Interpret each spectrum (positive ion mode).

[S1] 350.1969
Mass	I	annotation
350.1972	1000	precursor
290.1752	154	C17H24NO3+ (loss of C2H4O2)
288.1950	27	C18H26NO2+ (loss of CH2O3)
131.0856	12	C10H11+
124.0760	198	C7H10NO+
105.0701	9	C8H9+
95.0494	8	C6H7O+
93.0702	10	C7H9+
79.0545	15	C6H7+
-> Best ion formula, uncertain: C19H28NO5+. RT 224 s.

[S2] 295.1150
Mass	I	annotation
295.1151	1000	precursor
277.1036	76
249.1100	791	C12H18NaO4+ (loss of CH2O2)
191.0682	200	C9H12NaO3+ (loss of C4H8O3)
124.0756	46
-> The ion is C13H20NaO6+. This ion alone may not settle the call. RT 243 s.

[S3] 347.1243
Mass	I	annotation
347.1244	1000	precursor
329.1126	139	C17H17N2O5+ (loss of H2O)
319.1287	85	C16H19N2O5+ (loss of CO)
311.1024	92	C17H15N2O4+ (loss of 2 H2O)
301.1180	254	C16H17N2O4+ (loss of CH2O2)
287.1026	280	C15H15N2O4+ (loss of C2H4O2)
286.1078	73	C16H16NO4+ (loss of CH3NO2)
283.1075	118	C16H15N2O3+ (loss of CH2O2 + H2O)
269.0921	134	C15H13N2O3+ (loss of C2H6O3)
268.0971	125	C16H14NO3+ (loss of CH5NO3)
255.1136	60	C15H15N2O2+ (loss of C2H4O4)
241.0977	243	C14H13N2O2+ (loss of C3H6O4)
240.1027	56	C15H14NO2+ (loss of C2H5NO4)
226.0869	171	C14H12NO2+ (loss of C3H7NO4)
182.0816	130	C9H12NO3+ (loss of C8H7NO3)
166.0502	127	C8H8NO3+ (loss of C9H11NO3)
164.0709	82	C9H10NO2+ (loss of C8H9NO4)
138.0552	100	C7H8NO2+
-> C17H19N2O6+; most likely C17H18N2O6 as [M+H]+. No structure assigned. RT 242 s.

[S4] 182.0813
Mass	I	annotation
182.0815	773	precursor
154.0865	1000	C8H12NO2+ (loss of CO)
141.0548	117	C7H9O3+ (loss of C2H3N)
136.0759	173	C8H10NO+ (loss of CH2O2)
113.0599	90	C6H9O2+ (loss of C3H3NO)
95.0493	68	C6H7O+ (loss of C3H5NO2)
81.0702	241	C6H9+ (loss of C3H3NO3)
-> The ion is C9H12NO3+. RT 209 s.

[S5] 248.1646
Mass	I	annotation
248.1649	1000	precursor
230.1180	43
207.1385	224	C13H19O2+ (loss of C2H3N)
189.1278	52	C13H17O+ (loss of C2H5NO)
167.1063	41	C10H15O2+ (loss of C5H7N)
163.1123	47	C11H15O+ (loss of C4H7NO)
149.0963	54	C10H13O+ (loss of C5H9NO)
147.1171	677	C11H15+ (loss of C4H7NO2)
145.1013	63	C11H13+ (loss of C4H9NO2)
137.0964	42	C9H13O+ (loss of C6H9NO)
131.0857	41	C10H11+ (loss of C5H11NO2)
123.0808	53	C8H11O+ (loss of C7H11NO)
121.1012	77	C9H13+ (loss of C6H9NO2)
119.0858	248	C9H11+ (loss of C6H11NO2)
109.0649	80	C7H9O+ (loss of C8H13NO)
107.0858	57	C8H11+ (loss of C7H11NO2)
105.0702	205	C8H9+ (loss of C7H13NO2)
91.0544	45	C7H7+ (loss of C8H15NO2)
-> Best ion formula, uncertain: C15H22NO2+. RT 253 s.

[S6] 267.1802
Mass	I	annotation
249.1216	48
161.0965	43
151.0970	43	C6H15O4+ (loss of C6H12O2)
148.0686	44
147.1020	145	C7H15O3+ (loss of C5H12O3)
147.0654	45
133.0861	256	C6H13O3+ (loss of C6H14O3)
130.0579	61
112.0476	42
111.0443	47	C6H7O2+ (loss of C6H20O4)
107.0706	53	C4H11O3+ (loss of C8H16O3)
103.0755	275	C5H11O2+ (loss of C7H16O4)
101.0599	59	C5H9O2+ (loss of C7H18O4)
89.0599	1000	C4H9O2+ (loss of C8H18O4)
87.0443	52	C4H7O2+ (loss of C8H20O4)
75.0443	57	C3H7O2+ (loss of C9H20O4)
-> C12H27O6+; most likely C12H26O6 as [M+H]+. No structure assigned. RT 217 s.

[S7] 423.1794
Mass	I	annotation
423.1771	94	precursor
405.1694	403	C17H29N2O7S+ (loss of H2O)
405.1227	52
293.1166	1000	C11H21N2O5S+ (loss of C6H10O3)
261.1270	70	C11H21N2O3S+ (loss of C6H10O5)
257.0953	54	C11H17N2O3S+ (loss of C6H14O5)
231.1164	70	C10H19N2O2S+ (loss of C7H12O6)
198.0770	70	C9H12NO4+
180.0655	204	C9H10NO3+
175.0544	48
149.0746	663	C5H13N2OS+
132.0481	77	C5H10NOS+
131.0637	139	C5H11N2S+
127.0392	59	C6H7O3+
126.0553	114	C6H8NO2+
103.0391	100	C4H7O3+
102.0374	151	C4H8NS+
85.0286	45	C4H5O2+
-> C17H31N2O8S+; most likely C17H30N2O8S as [M+H]+. No structure assigned. RT 214 s.
Structure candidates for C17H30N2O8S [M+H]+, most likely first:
- CC(C)(CO)C(O)C(=O)NCCC(=O)NCCSC(=O)CC(O)CCC(=O)O: 0.11
- CC(O)(CC(=O)O)CC(=O)SCCNC(=O)CCNC(=O)C(O)C(C)(C)CO (in silico): 0.05
- not listed: 0.84

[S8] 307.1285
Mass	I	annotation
307.1288	1000	precursor
289.1182	175	C15H17N2O4+ (loss of H2O)
272.0923	21	C15H14NO4+ (loss of H2O + NH3)
271.1078	18	C15H15N2O3+ (loss of 2 H2O)
265.1184	184	C13H17N2O4+ (loss of C2H2O)
262.1073	20	C14H16NO4+ (loss of CH3NO)
247.1082	153	C13H15N2O3+ (loss of C2H4O2)
244.0968	24	C14H14NO3+ (loss of CH5NO2)
230.0816	38	C13H12NO3+ (loss of C2H7NO2)
229.0984	30
219.1141	31
216.1025	16	C13H14NO2+ (loss of C2H5NO3)
206.0814	32	C11H12NO3+ (loss of C4H7NO2)
205.0985	23
202.0865	34	C12H12NO2+ (loss of C3H7NO3)
178.0865	90	C10H12NO2+ (loss of C5H7NO3)
168.0659	24	C8H10NO3+ (loss of C7H9NO2)
140.0708	16	C7H10NO2+ (loss of C8H9NO3)
-> The ion is C15H19N2O5+. RT 240 s.

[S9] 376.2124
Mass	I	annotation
376.2131	1000	precursor
358.2030	133	C21H28NO4+ (loss of H2O)
358.1273	16
340.1914	35	C21H26NO3+ (loss of 2 H2O)
334.2032	14
323.1140	22
316.1909	59	C19H26NO3+ (loss of C2H4O2)
276.1597	126	C16H22NO3+ (loss of C5H8O2)
275.1504	59
258.1491	87	C16H20NO2+ (loss of C5H10O3)
247.1574	30	C15H21NO2+•
244.0909	12
240.1389	16	C16H18NO+ (loss of C5H12O4)
234.1491	67	C14H20NO2+ (loss of C7H10O3)
232.1341	26	C14H18NO2+ (loss of C7H12O3)
216.1391	42	C14H18NO+ (loss of C7H12O4)
139.0756	15	C8H11O2+
85.0650	66	C5H9O+
-> The ion is C21H30NO5+. RT 238 s.

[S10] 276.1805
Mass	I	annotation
276.1819	187	precursor
258.1701	440	C13H24NO4+ (loss of H2O)
240.1598	163	C13H22NO3+ (loss of 2 H2O)
215.1283	314	C11H19O4+ (loss of C2H7NO)
125.0962	53	C8H13O+ (loss of C5H13NO4)
106.0864	1000	C4H12NO2+ (loss of C9H14O3)
97.1013	50	C7H13+ (loss of C6H13NO5)
88.0759	638	C4H10NO+ (loss of C9H16O4)
-> C13H26NO5+; most likely C13H25NO5 as [M+H]+. No structure assigned. RT 249 s.
Structure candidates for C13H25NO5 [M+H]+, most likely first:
- O=C(O)CCCCCCCC(=O)OCCNCCO (in silico): 0.19
- O=C(O)CCCCCCCC(=O)N(CCO)CCO (in silico): 0.05
- not listed: 0.76

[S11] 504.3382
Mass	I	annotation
459.2809	265	C20H43O11+ (loss of C2H7N)
283.1757	43	C12H27O7+
221.1396	47
177.1125	300	C8H17O4+
133.0861	827	C6H13O3+
89.0599	1000	C4H9O2+
87.0444	60	C4H7O2+
-> C22H50NO11+; most likely C22H46O11 as [M+NH4]+. No structure assigned. Class: Organooxygen compounds. RT 244 s.
Structure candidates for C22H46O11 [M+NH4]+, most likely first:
- CCOCCOCCOCCOCCOCCOCCOCCOCCOCCOCCO: 0.56
- OCCOCCOCCOCCOCCCCOCCOCCOCCOCCOCCO: 0.03
- not listed: 0.41

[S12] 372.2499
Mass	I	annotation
372.2528	122	precursor
355.2238	157	C18H31N2O5+ (loss of NH3)
354.2394	145	C18H32N3O4+ (loss of H2O)
337.2126	313	C18H29N2O4+ (loss of H2O + NH3)
245.1864	86	C12H25N2O3+ (loss of C6H9NO2)
228.1597	186	C12H22NO3+ (loss of C6H12N2O2)
227.1760	109	C12H23N2O2+ (loss of C6H11NO3)
210.1493	1000	C12H20NO2+ (loss of C6H14N2O3)
209.1654	47	C12H21N2O+ (loss of C6H13NO4)
182.1542	294	C11H20NO+ (loss of C7H14N2O4)
140.0708	55	C7H10NO2+
128.0708	157	C6H10NO2+
111.0442	86	C6H7O2+
100.1122	156	C6H14N+
100.0759	51	C5H10NO+
-> C18H34N3O5+; most likely C18H33N3O5 as [M+H]+. No structure assigned. Class: Fatty Acyls. RT 234 s.

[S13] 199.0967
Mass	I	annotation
199.0958	568	precursor
181.0862	499	C10H13O3+ (loss of H2O)
163.0757	814	C10H11O2+ (loss of 2 H2O)
158.0029	252
153.0914	556	C9H13O2+ (loss of CH2O2)
141.0549	313	C7H9O3+ (loss of C3H6O)
139.0756	512	C8H11O2+ (loss of C2H4O2)
135.0806	1000	C9H11O+ (loss of CH2O2 + H2O)
125.0027	653
121.0650	318	C8H9O+ (loss of C2H6O3)
111.0806	282	C7H11O+ (loss of C3H4O3)
111.0443	462	C6H7O2+ (loss of C4H8O2)
109.0650	483	C7H9O+ (loss of C3H6O3)
107.0858	288	C8H11+ (loss of C2H4O4)
106.9921	274
97.0650	871	C6H9O+ (loss of C4H6O3)
93.0701	656	C7H9+ (loss of C3H6O4)
83.0858	258	C6H11+ (loss of C4H4O4)
-> The ion is C10H15O4+. RT 211 s.

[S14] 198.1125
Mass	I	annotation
198.1127	370	precursor
180.1022	789	C10H14NO2+ (loss of H2O)
166.0499	46
138.0916	1000	C8H12NO+ (loss of C2H4O2)
85.0650	795	C5H9O+ (loss of C5H7NO2)
-> The ion is C10H16NO3+. RT 230 s.

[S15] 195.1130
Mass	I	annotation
195.1132	107	precursor
181.0974	174	C9H13N2O2+ (loss of CH2)
163.0869	1000	C9H11N2O+ (loss of CH4O)
149.0965	70
135.0922	45	C8H11N2+ (loss of C2H4O2)
-> The ion is C10H15N2O2+. RT 228 s.

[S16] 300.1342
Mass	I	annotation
300.1342	1000	precursor
285.1111	83	C15H15N3O3+•
283.1133	13
282.1708	28
282.1235	194	C16H16N3O2+ (loss of H2O)
282.0958	15
267.1010	85	C15H13N3O2+•
265.1017	17
255.1130	31	C15H15N2O2+ (loss of CH3NO)
254.1307	42
241.1223	15
240.1124	58	C14H14N3O+ (loss of C2H4O2)
237.1051	13
236.0932	15
227.1049	82	C13H13N3O+•
226.0973	109	C13H12N3O+ (loss of C3H6O2)
123.1170	31
121.1014	16	C9H13+ (loss of C7H5N3O3)
-> C16H18N3O3+; most likely C16H17N3O3 as [M+H]+. No structure assigned. RT 240 s.

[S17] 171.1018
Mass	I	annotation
171.1018	86	precursor
156.0937	88
153.0913	313	C9H13O2+ (loss of H2O)
148.0185	59
135.0808	62	C9H11O+ (loss of 2 H2O)
125.0963	1000	C8H13O+ (loss of CH2O2)
125.0600	50	C7H9O2+ (loss of C2H6O)
111.0806	749	C7H11O+ (loss of C2H4O2)
111.0443	149
107.0857	750	C8H11+ (loss of CH2O2 + H2O)
97.0649	57
97.0077	50
93.0701	250	C7H9+ (loss of C2H6O3)
89.0711	135
83.0858	747	C6H11+ (loss of C3H4O3)
83.0495	108
81.0700	51	C6H9+ (loss of C3H6O3)
79.0546	50	C6H7+ (loss of C3H8O3)
-> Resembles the [M+H]+ spectrum of 3-phenyllactic acid (O=C(O)C(O)Cc1ccccc1, m/z 167.0703); the precursor differs by +H4. Ion C9H15O3+, neutral C9H14O3. Most simply four more hydrogens, position undetermined. The scaffold is a hypothesis. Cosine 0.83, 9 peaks. RT 253 s.

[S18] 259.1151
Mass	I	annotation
259.1152	1000	precursor
241.1070	36
232.0723	43
205.0865	48
199.0968	41	C10H15O4+ (loss of H5NaO2)
195.1012	60
181.0860	39	C10H13O3+ (loss of H7NaO3)
177.0912	71
163.0757	47	C10H11O2+ (loss of H9NaO4)
155.0707	128	C8H11O3+ (loss of C2H9NaO3)
153.0914	73	C9H13O2+ (loss of CH7NaO4)
135.0804	55	C9H11O+ (loss of CH9NaO5)
111.0806	48	C7H11O+ (loss of C3H9NaO5)
111.0443	37	C6H7O2+ (loss of C4H13NaO4)
109.0652	85	C7H9O+ (loss of C3H11NaO5)
107.0855	69	C8H11+ (loss of C2H9NaO6)
97.0649	36	C6H9O+ (loss of C4H11NaO5)
93.0700	37	C7H9+ (loss of C3H11NaO6)
-> C10H20NaO6+; most likely C10H20O6 as [M+Na]+. No structure assigned. This ion alone may not settle the call. RT 213 s.

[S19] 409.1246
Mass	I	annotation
391.1107	203
377.0969	152	C17H17N2O8+ (loss of CH4O)
367.1140	101	C16H19N2O8+ (loss of C2H2O)
359.0878	148	C17H15N2O7+ (loss of CH6O2)
349.1035	671	C16H17N2O7+ (loss of C2H4O2)
341.0778	84	C17H13N2O6+ (loss of CH8O3)
333.1089	150	C16H17N2O6+ (loss of C2H4O3)
331.0925	1000	C16H15N2O6+ (loss of C2H6O3)
315.0974	282	C16H15N2O5+ (loss of C2H6O4)
313.0815	361	C16H13N2O5+ (loss of C2H8O4)
307.0923	121	C14H15N2O6+ (loss of C4H6O3)
303.0968	152	C15H15N2O5+ (loss of C3H6O4)
297.0873	73	C16H13N2O4+ (loss of C2H8O5)
289.0821	254	C14H13N2O5+ (loss of C4H8O4)
285.0869	251	C15H13N2O4+ (loss of C3H8O5)
271.0701	65
243.0789	64
212.0923	53	C10H14NO4+ (loss of C8H7NO5)
-> Formula C18H20N2O9 ([M+H]+), rings plus double bonds: 10. No structure assigned. RT 235 s.

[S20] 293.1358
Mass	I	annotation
293.1374	1000	precursor
276.1239	47
275.1374	120
275.0969	42
261.1564	26
261.1241	321
258.1126	41
248.1288	46
235.0944	382	C11H16NaO4+ (loss of C3H6O)
230.1180	37
219.0996	188	C11H16NaO3+ (loss of C3H6O2)
205.1233	42	C13H17O2+ (loss of CH5NaO3)
201.0917	38	C13H13O2+ (loss of CH9NaO3)
187.1120	55	C13H15O+ (loss of CH7NaO4)
173.0965	38	C12H13O+ (loss of C2H9NaO4)
161.0574	67	C8H10NaO2+ (loss of C6H12O3)
113.0601	41	C6H9O2+ (loss of C8H13NaO3)
109.0650	36	C7H9O+ (loss of C7H13NaO4)
-> The ion is C14H22NaO5+. This ion alone may not settle the call. RT 250 s.

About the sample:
Source: Pseudo-nitzschia galaxiae
Mass spectrometer: Q-Exactive
Run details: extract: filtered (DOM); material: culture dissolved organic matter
Title: Pseudonitzschia Metabolomes
MassIVE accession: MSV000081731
